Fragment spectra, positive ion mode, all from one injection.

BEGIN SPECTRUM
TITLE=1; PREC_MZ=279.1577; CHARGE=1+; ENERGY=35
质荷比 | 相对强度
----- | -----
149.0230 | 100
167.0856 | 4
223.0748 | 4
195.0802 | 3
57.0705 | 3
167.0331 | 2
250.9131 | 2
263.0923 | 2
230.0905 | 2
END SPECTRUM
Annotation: C16H23O4+; most likely C16H22O4 as [M+H]+. No structure assigned. Likely class: Benzene and substituted derivatives. RT 1445 s.
Chance of each structure for C16H22O4 [M+H]+: Dibutyl phthalate, CCCCOC(=O)c1ccccc1C(=O)OCCCC: 29% | Diisobutyl phthalate, CC(C)COC(=O)c1ccccc1C(=O)OCC(C)C: 9% | Octyl hydrogen phthalate, CCCCCCCCOC(=O)c1ccccc1C(=O)O: 4% | something else: 58%
Peak assignments: 149.0230 = C8H5O3+ | 167.0856 = C13H11+

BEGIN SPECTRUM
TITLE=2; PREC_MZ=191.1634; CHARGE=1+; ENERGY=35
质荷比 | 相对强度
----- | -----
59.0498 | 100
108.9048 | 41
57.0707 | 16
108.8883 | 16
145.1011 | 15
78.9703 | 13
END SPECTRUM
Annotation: C10H23O3+; most likely C10H22O3 as [M+H]+. No structure assigned. Likely class: Organooxygen compounds. RT 1467 s.
Peak assignments: 57.0707 = C4H9+ | 59.0498 = C3H7O+

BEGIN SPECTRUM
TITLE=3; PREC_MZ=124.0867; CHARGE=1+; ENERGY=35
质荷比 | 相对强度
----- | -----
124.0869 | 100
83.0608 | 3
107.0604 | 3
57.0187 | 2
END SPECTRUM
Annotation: The ion is C6H10N3+. RT 1499 s.
Peak assignments: 83.0608 = C4H7N2+ (loss of C2H3N) | 107.0604 = C6H7N2+ (loss of NH3) | 124.0869 = precursor

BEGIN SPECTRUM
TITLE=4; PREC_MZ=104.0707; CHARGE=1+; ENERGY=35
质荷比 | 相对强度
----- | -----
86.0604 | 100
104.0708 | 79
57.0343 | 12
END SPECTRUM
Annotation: The ion is C4H10NO2+. RT 1502 s.
Peak assignments: 57.0343 = C3H5O+ (loss of CH5NO) | 86.0604 = C4H8NO+ (loss of H2O) | 104.0708 = precursor

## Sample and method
Organism: Mus musculus
Mass spectrometer: Thermo Q Exactive Orbitrap
Preparation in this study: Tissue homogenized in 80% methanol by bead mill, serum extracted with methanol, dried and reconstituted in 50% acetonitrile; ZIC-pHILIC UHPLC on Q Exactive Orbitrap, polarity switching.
Sample: material: maternal serum; treatment: 13C-glucose infusion of dam for 3 hours; time: embryonic day 18; genotype: wild type dam; health: normal pregnancy (euglycemic)
Study: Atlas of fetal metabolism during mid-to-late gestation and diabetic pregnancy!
